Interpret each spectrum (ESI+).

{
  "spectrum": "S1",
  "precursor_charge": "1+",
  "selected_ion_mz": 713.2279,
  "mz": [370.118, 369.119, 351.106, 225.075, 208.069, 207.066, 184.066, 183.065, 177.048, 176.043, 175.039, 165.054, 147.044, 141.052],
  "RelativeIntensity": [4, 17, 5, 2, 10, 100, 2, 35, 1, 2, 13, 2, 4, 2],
  "label": ["", "C17H21O9+", "", "", "", "C11H11O4+", "", "C9H11O4+", "", "", "C10H7O3+", "", "C9H7O2+", ""]
}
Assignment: Composition C32H41O18+; not identified further. (p = 0.96). It comes off at 199 s.

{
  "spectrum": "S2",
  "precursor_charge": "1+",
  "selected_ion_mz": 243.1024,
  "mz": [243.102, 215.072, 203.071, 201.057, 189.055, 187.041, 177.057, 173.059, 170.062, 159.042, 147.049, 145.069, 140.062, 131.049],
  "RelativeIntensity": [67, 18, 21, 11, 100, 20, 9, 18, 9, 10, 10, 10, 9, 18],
  "label": ["C15H15O3+ (precursor)", "", "C12H11O3+ loss of C3H4", "", "C11H9O3+ loss of C4H6", "", "", "C11H9O2+ loss of C4H6O", "", "", "", "", "", "C9H7O+"]
}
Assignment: Composition C15H15O3+; not identified further. Class: Coumarins and derivatives. (p = 1.00). It comes off at 201 s.
Structure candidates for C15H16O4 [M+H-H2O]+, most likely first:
18% Auraptenol, C=C(C)C(O)Cc1c(OC)ccc2ccc(=O)oc12
11% Micromarin F, COc1ccc2ccc(=O)oc2c1CC=C(C)CO
71% something else

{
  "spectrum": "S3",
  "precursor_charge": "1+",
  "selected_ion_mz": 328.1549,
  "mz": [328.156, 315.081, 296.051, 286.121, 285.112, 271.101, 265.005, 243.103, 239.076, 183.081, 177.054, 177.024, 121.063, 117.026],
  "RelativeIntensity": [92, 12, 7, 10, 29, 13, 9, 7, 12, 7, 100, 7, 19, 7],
  "label": ["C19H22NO4+ (precursor)", "", "", "", "C17H17O4+ loss of C2H5N", "", "", "C15H15O3+ loss of C4H7NO", "", "C13H11O+", "C10H9O3+", "", "", ""]
}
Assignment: Composition C19H22NO4+; not identified further. (p = 0.98). It comes off at 218 s.

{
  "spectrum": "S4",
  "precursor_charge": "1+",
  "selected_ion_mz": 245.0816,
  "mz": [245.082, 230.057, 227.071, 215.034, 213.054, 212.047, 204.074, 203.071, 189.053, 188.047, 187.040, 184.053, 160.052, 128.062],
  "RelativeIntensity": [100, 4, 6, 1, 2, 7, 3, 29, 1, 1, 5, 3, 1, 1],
  "label": ["C14H13O4+ (precursor)", "C13H10O4+•", "C14H11O3+ loss of H2O", "", "", "C13H8O3+•", "", "C12H11O3+ loss of C2H2O", "", "", "C11H7O3+ loss of C3H6O", "", "", ""]
}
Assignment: Composition C14H13O4+; not identified further. (p = 1.00). It comes off at 230 s.

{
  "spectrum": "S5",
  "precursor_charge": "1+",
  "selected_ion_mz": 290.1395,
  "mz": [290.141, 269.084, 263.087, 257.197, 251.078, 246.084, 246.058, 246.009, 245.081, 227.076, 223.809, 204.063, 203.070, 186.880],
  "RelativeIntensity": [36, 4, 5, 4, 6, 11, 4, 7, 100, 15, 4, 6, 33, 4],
  "label": ["C16H20NO4+ (precursor)", "", "", "", "", "", "", "", "C14H13O4+ loss of C2H7N", "", "", "", "C12H11O3+ loss of C4H9NO", ""]
}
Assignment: Composition C16H20NO4+; not identified further. (p = 0.96). It comes off at 231 s.

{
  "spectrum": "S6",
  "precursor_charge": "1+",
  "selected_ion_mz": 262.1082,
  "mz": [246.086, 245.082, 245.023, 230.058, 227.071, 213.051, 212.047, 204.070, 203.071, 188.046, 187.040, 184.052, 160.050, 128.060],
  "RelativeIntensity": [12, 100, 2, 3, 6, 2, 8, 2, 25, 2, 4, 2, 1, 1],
  "label": ["", "C14H13O4+ loss of NH3", "", "", "C14H11O3+ loss of H2O + NH3", "", "", "", "C12H11O3+ loss of C2H5NO", "", "", "", "", ""]
}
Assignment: Composition C14H16NO4+; not identified further. (p = 1.00). It comes off at 231 s.

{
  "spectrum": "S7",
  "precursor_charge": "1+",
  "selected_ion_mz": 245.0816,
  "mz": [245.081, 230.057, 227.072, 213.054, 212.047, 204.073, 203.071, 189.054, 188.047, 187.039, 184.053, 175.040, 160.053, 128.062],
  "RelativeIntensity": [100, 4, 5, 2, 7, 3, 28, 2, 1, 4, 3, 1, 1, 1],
  "label": ["C14H13O4+ (precursor)", "C13H10O4+•", "", "C13H9O3+ loss of CH4O", "C13H8O3+•", "", "C12H11O3+ loss of C2H2O", "C11H9O3+ loss of C3H4O", "", "C11H7O3+ loss of C3H6O", "C12H8O2+•", "", "", ""]
}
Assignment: C14H13O4+; most likely C14H12O4 as [M+H]+. No structure assigned. (p = 0.98). It comes off at 231 s.
Structure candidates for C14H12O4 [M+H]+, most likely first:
12% 7-methoxy-8-[(E)-3-oxobut-1-enyl]chromen-2-one, COc1ccc2ccc(=O)oc2c1C=CC(C)=O
7% Suberenone, COc1cc2oc(=O)ccc2cc1C=CC(C)=O
81% something else

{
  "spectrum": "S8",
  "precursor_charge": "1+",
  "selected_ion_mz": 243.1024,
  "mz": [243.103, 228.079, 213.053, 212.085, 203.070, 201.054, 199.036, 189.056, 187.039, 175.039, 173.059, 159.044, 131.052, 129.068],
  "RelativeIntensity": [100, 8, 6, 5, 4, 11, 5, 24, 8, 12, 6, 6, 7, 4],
  "label": ["C15H15O3+ (precursor)", "C14H12O3+•", "", "", "C12H11O3+ loss of C3H4", "C12H9O3+ loss of C3H6", "", "C11H9O3+ loss of C4H6", "C11H7O3+ loss of C4H8", "C10H7O3+ loss of C5H8", "", "C10H7O2+ loss of C5H8O", "", ""]
}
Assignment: Composition C15H15O3+; not identified further. Class: Coumarins and derivatives. (p = 1.00). It comes off at 236 s.

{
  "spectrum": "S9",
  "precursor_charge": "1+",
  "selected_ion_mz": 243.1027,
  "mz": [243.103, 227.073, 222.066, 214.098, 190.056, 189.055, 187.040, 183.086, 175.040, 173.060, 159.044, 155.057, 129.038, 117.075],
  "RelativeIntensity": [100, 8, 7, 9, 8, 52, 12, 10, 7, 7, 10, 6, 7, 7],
  "label": ["C15H15O3+ (precursor)", "", "", "C14H14O2+•", "", "C11H9O3+ loss of C4H6", "C11H7O3+ loss of C4H8", "", "C10H7O3+ loss of C5H8", "C11H9O2+ loss of C4H6O", "C10H7O2+ loss of C5H8O", "", "", ""]
}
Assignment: Composition C15H15O3+; not identified further. Class: Coumarins and derivatives. (p = 0.99). It comes off at 241 s.

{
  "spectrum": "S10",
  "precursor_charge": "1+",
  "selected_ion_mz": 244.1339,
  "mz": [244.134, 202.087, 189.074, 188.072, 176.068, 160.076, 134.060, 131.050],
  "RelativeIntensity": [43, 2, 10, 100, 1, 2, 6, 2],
  "label": ["C15H18NO2+ (precursor)", "", "", "C11H10NO2+ loss of C4H8", "", "", "C8H8NO+", ""]
}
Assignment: C15H18NO2+; most likely C15H17NO2 as [M+H]+. No structure assigned. Class: Quinolines and derivatives. (p = 0.99). It comes off at 290 s.
Structure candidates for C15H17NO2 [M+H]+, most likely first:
20% Cn1c(=O)c2c(c3ccccc31)OC(C)(C)CC2
80% something else

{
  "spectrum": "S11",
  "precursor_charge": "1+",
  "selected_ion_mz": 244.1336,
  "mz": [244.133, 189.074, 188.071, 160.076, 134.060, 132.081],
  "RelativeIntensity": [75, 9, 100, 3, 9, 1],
  "label": ["C15H18NO2+ (precursor)", "", "C11H10NO2+ loss of C4H8", "", "C8H8NO+", ""]
}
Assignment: C15H18NO2+; most likely C15H17NO2 as [M+H]+. No structure assigned. Class: Quinolines and derivatives. (p = 0.99). It comes off at 291 s.
Structure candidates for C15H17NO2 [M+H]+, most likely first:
20% Cn1c(=O)c2c(c3ccccc31)OC(C)(C)CC2
80% something else

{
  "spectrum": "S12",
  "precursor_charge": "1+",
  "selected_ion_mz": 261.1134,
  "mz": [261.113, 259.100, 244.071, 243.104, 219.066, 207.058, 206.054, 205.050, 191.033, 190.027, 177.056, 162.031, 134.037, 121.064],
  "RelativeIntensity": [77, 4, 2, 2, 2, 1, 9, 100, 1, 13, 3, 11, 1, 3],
  "label": ["C15H17O4+ (precursor)", "", "", "", "", "", "", "C11H9O4+ loss of C4H8", "", "C10H6O4+•", "", "C9H6O3+•", "", ""]
}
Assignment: Composition C15H17O4+; not identified further. Class: Coumarins and derivatives. (p = 1.00). It comes off at 308 s.

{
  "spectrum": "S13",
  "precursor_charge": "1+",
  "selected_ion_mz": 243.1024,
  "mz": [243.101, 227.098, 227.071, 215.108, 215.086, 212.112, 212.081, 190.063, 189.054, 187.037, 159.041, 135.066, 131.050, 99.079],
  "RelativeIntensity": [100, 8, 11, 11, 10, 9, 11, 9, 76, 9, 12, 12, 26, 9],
  "label": ["C15H15O3+ (precursor)", "", "C14H11O3+ loss of CH4", "C14H15O2+ loss of CO", "", "", "", "C11H10O3+•", "C11H9O3+ loss of C4H6", "", "", "", "C9H7O+", ""]
}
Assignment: Composition C15H15O3+; not identified further. Class: Coumarins and derivatives. (p = 0.99). It comes off at 309 s.
Structure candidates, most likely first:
30% Auraptenol, C=C(C)C(O)Cc1c(OC)ccc2ccc(=O)oc12 as [M+H-H2O]+
7% Meranzin, COc1ccc2ccc(=O)oc2c1CC(O)C(C)(C)O as [M+H-2H2O]+
63% something else

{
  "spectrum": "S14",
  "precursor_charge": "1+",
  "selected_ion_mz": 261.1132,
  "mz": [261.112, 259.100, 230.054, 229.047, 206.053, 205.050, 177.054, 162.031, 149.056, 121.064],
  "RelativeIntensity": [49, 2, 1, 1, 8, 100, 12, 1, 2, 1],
  "label": ["C15H17O4+ (precursor)", "", "", "", "", "C11H9O4+ loss of C4H8", "C10H9O3+ loss of C5H8O", "", "", ""]
}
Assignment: C15H17O4+; most likely C15H16O4 as [M+H]+. No structure assigned. Class: Coumarins and derivatives. (p = 0.99). It comes off at 319 s.

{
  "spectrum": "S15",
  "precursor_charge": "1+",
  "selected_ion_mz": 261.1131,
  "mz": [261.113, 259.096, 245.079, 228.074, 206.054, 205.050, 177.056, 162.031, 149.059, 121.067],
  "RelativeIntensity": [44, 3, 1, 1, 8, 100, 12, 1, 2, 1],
  "label": ["C15H17O4+ (precursor)", "", "", "", "", "C11H9O4+ loss of C4H8", "C10H9O3+ loss of C5H8O", "", "", ""]
}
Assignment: C15H17O4+; most likely C15H16O4 as [M+H]+. No structure assigned. Class: Coumarins and derivatives. (p = 0.99). It comes off at 320 s.

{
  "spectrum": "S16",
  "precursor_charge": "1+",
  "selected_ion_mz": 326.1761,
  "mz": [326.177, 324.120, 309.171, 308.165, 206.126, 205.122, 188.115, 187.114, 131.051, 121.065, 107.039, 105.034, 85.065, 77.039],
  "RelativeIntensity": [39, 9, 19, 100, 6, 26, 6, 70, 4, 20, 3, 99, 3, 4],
  "label": ["C20H24NO3+ (precursor)", "", "", "C20H22NO2+ loss of H2O", "", "C13H17O2+", "", "", "", "C8H9O+", "", "C7H5O+", "", ""]
}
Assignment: C20H24NO3+; most likely C20H23NO3 as [M+H]+. No structure assigned. (p = 0.94). It comes off at 322 s.

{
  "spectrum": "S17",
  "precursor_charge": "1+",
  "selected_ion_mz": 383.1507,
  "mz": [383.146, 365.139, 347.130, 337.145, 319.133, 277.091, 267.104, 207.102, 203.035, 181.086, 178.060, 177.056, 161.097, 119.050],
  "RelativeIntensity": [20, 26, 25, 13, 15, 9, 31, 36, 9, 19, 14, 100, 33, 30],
  "label": ["C22H23O6+ (precursor)", "C22H21O5+ loss of H2O", "", "", "C21H19O3+ loss of CH2O2 + H2O", "", "", "C12H15O3+", "C11H7O4+", "C10H13O3+", "", "C10H9O3+", "C11H13O+", "C8H7O+"]
}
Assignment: C22H23O6+; most likely C22H22O6 as [M+H]+. No structure assigned. (p = 0.93). It comes off at 343 s.

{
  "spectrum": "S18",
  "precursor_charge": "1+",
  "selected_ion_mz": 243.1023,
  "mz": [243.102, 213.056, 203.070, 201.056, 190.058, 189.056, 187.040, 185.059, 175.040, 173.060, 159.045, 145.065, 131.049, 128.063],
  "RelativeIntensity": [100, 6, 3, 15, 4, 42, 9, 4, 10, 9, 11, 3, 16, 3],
  "label": ["C15H15O3+ (precursor)", "C13H9O3+ loss of C2H6", "C12H11O3+ loss of C3H4", "C12H9O3+ loss of C3H6", "", "C11H9O3+ loss of C4H6", "C11H7O3+ loss of C4H8", "C12H9O2+ loss of C3H6O", "C10H7O3+ loss of C5H8", "C11H9O2+ loss of C4H6O", "C10H7O2+ loss of C5H8O", "C10H9O+ loss of C5H6O2", "C9H7O+", ""]
}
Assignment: Composition C15H15O3+; not identified further. Class: Coumarins and derivatives. (p = 1.00). It comes off at 362 s.

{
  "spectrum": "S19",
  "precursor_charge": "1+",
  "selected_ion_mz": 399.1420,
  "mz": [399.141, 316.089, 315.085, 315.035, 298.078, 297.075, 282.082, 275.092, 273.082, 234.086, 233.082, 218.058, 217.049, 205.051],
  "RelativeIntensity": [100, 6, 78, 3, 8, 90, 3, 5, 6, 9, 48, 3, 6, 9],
  "label": ["C20H24NaO7+ (precursor)", "", "C15H16NaO6+ loss of C5H8O", "", "", "C17H13O5+", "", "C15H15O5+", "", "", "C13H13O4+", "", "C12H9O4+", ""]
}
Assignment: C20H24NaO7+; most likely C20H24O7 as [M+Na]+. No structure assigned. Class: Coumarins and derivatives. (p = 0.96). It comes off at 387 s.

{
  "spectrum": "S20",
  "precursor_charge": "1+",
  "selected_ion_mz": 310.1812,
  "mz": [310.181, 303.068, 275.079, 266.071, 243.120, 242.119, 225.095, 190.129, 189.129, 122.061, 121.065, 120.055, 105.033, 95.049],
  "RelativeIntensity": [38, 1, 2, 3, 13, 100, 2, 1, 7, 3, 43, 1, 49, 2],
  "label": ["C20H24NO2+ (precursor)", "", "", "", "", "C15H16NO2+ loss of C5H8", "", "", "", "", "C8H9O+", "", "C7H5O+", ""]
}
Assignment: Composition C20H24NO2+; not identified further. Class: Benzene and substituted derivatives. (p = 1.00). It comes off at 394 s.

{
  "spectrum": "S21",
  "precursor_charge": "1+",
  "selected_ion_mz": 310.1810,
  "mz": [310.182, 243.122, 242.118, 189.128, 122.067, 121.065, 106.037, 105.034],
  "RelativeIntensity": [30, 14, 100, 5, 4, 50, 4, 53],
  "label": ["C20H24NO2+ (precursor)", "", "C15H16NO2+ loss of C5H8", "C13H17O+", "", "C8H9O+", "", "C7H5O+"]
}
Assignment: Composition C20H24NO2+; not identified further. Class: Benzene and substituted derivatives. (p = 1.00). It comes off at 395 s.

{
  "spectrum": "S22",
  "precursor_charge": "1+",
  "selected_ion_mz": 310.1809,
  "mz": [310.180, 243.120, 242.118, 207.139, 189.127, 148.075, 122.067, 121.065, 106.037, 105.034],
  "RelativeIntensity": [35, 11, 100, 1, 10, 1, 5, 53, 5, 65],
  "label": ["C20H24NO2+ (precursor)", "", "C15H16NO2+ loss of C5H8", "", "C13H17O+", "", "", "C8H9O+", "", "C7H5O+"]
}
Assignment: Composition C20H24NO2+; not identified further. Class: Benzene and substituted derivatives. (p = 1.00). It comes off at 396 s.

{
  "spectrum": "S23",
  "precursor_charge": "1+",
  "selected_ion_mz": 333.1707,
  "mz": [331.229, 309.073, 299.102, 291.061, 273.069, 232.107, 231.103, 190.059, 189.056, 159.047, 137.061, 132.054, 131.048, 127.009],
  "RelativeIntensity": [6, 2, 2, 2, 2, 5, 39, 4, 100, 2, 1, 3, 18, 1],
  "label": ["", "", "", "", "", "", "C14H15O3+", "", "C11H9O3+", "", "", "", "", ""]
}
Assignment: Composition C19H25O5+; not identified further. Another ion of the same compound would help confirm this. (p = 0.92). It comes off at 420 s.

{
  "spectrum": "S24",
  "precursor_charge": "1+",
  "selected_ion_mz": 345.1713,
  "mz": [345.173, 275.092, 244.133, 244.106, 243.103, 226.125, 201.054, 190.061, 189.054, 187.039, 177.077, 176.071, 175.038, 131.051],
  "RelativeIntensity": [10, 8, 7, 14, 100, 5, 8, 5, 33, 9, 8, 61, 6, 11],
  "label": ["C20H25O5+ (precursor)", "C15H15O5+ loss of C5H10", "", "", "C15H15O3+", "", "C12H9O3+", "", "C11H9O3+", "C11H7O3+", "", "", "", ""]
}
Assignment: C20H25O5+; most likely C20H24O5 as [M+H]+. No structure assigned. Class: Coumarins and derivatives. (p = 0.95). It comes off at 431 s.
Structure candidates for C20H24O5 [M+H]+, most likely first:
7% C=C(C)C(COC(=O)CC(C)C)c1c(OC)ccc2ccc(=O)oc12
5% COc1ccc2ccc(=O)oc2c1CC=C(C)COC(=O)CC(C)C
88% something else

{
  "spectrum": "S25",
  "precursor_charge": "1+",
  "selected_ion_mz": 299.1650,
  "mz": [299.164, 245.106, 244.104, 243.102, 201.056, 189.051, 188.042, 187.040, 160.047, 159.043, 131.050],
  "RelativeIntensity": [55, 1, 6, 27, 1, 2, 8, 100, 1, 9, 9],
  "label": ["C19H23O3+ (precursor)", "", "", "C15H15O3+ loss of C4H8", "", "", "", "C11H7O3+", "", "", "C9H7O+"]
}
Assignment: C19H23O3+; most likely C19H22O3 as [M+H]+. No structure assigned. (p = 0.95). It comes off at 434 s.
Structure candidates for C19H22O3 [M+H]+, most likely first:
15% 7-hydroxy-6,8-bis(3-methylbut-2-enyl)chromen-2-one, CC(C)=CCc1cc2ccc(=O)oc2c(CC=C(C)C)c1O
85% something else

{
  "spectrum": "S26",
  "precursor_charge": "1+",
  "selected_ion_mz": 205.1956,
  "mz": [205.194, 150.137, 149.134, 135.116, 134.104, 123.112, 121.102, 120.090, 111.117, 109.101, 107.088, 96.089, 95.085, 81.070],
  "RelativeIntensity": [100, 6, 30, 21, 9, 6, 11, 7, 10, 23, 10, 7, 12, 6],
  "label": ["C15H25+ (precursor)", "", "C11H17+ loss of C4H8", "C10H15+ loss of C5H10", "", "", "C9H13+ loss of C6H12", "", "C8H15+ loss of C7H10", "C8H13+ loss of C7H12", "", "", "C7H11+", "C6H9+"]
}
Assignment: Composition C15H25+; not identified further. (p = 1.00). It comes off at 435 s.

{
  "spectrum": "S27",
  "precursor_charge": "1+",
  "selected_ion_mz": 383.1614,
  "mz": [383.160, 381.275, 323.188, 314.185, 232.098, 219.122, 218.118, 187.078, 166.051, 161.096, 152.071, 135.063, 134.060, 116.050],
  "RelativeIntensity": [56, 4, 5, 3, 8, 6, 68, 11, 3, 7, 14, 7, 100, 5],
  "label": ["C21H23N2O5+ (precursor)", "", "", "", "", "", "C13H16NO2+", "", "", "C11H13O+", "C8H10NO2+", "", "C8H8NO+", "C8H6N+"]
}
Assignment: C21H23N2O5+; most likely C21H22N2O5 as [M+H]+. No structure assigned. (p = 0.93). It comes off at 436 s.

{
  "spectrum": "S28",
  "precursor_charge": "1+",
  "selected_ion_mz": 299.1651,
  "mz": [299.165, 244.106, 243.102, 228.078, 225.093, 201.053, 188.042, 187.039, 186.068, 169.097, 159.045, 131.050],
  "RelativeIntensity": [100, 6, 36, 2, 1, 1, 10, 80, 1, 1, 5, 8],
  "label": ["C19H23O3+ (precursor)", "", "C15H15O3+ loss of C4H8", "", "", "", "", "C11H7O3+", "", "", "C10H7O2+", "C9H7O+"]
}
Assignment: Composition C19H23O3+; not identified further. (p = 1.00). It comes off at 437 s.

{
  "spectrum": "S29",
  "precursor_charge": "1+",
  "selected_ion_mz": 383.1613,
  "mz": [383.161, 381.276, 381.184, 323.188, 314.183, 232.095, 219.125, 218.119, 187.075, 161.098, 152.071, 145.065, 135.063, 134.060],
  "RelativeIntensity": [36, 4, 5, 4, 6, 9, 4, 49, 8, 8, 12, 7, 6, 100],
  "label": ["C21H23N2O5+ (precursor)", "", "", "", "", "", "", "C13H16NO2+", "C12H11O2+", "", "C8H10NO2+", "C10H9O+", "", "C8H8NO+"]
}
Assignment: C21H23N2O5+; most likely C21H22N2O5 as [M+H]+. No structure assigned. (p = 0.92). It comes off at 437 s.

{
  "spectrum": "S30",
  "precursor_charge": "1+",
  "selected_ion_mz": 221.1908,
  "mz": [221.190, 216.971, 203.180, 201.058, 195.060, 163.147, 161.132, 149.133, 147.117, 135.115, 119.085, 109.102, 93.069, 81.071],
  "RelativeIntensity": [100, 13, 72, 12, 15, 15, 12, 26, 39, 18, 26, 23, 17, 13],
  "label": ["C15H25O+ (precursor)", "", "C15H23+ loss of H2O", "", "", "", "C12H17+ loss of C3H8O", "C11H17+ loss of C4H8O", "C11H15+ loss of C4H10O", "", "C9H11+", "C8H13+", "", "C6H9+"]
}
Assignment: Composition C15H25O+; not identified further. Class: Prenol lipids. (p = 1.00). It comes off at 447 s.
Structure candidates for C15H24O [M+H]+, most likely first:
5% b-Caryophyllene oxide, C=C1CCC2OC2(C)CCC2C1CC2(C)C
4% .alpha.-Cedr-8(15)ene-9-ol, C=C1C(O)CC23CC1C(C)(C)C2CCC3C
4% Nootkatol, C=C(C)C1CCC2=CC(O)CC(C)C2(C)C1
87% something else

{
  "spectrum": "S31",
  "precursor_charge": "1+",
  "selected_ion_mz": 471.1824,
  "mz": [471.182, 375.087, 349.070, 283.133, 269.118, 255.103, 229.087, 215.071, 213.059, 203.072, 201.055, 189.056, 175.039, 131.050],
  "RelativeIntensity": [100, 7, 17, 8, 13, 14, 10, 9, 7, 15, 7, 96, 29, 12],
  "label": ["C29H27O6+ (precursor)", "C22H15O6+ loss of C7H12", "C20H13O6+", "C18H19O3+", "C17H17O3+", "", "C14H13O3+", "C13H11O3+", "", "", "C12H9O3+", "C11H9O3+", "C10H7O3+", "C9H7O+"]
}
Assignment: C29H27O6+; most likely C29H26O6 as [M+H]+. No structure assigned. Class: Coumarins and derivatives. (p = 0.92). It comes off at 465 s.

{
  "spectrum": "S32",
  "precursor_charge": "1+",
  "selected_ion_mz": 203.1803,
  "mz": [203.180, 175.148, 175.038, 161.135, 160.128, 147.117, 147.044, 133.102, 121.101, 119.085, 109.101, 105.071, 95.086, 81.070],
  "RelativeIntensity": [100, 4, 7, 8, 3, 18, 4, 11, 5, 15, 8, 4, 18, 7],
  "label": ["C15H23+ (precursor)", "C13H19+ loss of C2H4", "", "", "", "C11H15+ loss of C4H8", "", "C10H13+ loss of C5H10", "C9H13+ loss of C6H10", "C9H11+ loss of C6H12", "C8H13+ loss of C7H10", "C8H9+ loss of C7H14", "C7H11+", "C6H9+"]
}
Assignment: Composition C15H23+; not identified further. (p = 1.00). It comes off at 478 s.

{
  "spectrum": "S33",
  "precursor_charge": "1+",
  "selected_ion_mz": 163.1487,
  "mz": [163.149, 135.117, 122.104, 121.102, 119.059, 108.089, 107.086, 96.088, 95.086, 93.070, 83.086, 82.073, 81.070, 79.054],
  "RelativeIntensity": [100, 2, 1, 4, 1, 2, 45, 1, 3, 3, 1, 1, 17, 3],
  "label": ["C12H19+ (precursor)", "", "", "C9H13+ loss of C3H6", "", "", "C8H11+ loss of C4H8", "", "C7H11+ loss of C5H8", "C7H9+ loss of C5H10", "", "", "C6H9+ loss of C6H10", "C6H7+ loss of C6H12"]
}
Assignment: Composition C12H19+; not identified further. (p = 1.00). It comes off at 481 s.

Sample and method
Organism: Citrus sinensis
Instrument: maXis 4G
Preparation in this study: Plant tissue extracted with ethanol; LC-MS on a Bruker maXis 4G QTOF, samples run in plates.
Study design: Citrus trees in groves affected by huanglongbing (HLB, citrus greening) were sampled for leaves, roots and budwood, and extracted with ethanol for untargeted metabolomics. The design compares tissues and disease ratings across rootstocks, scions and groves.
Hlb disease rating: 4
Genotype: rootstock: Sour Orange
Material: Roots
Health: Sick
Strain: Parson Brown
Dataset: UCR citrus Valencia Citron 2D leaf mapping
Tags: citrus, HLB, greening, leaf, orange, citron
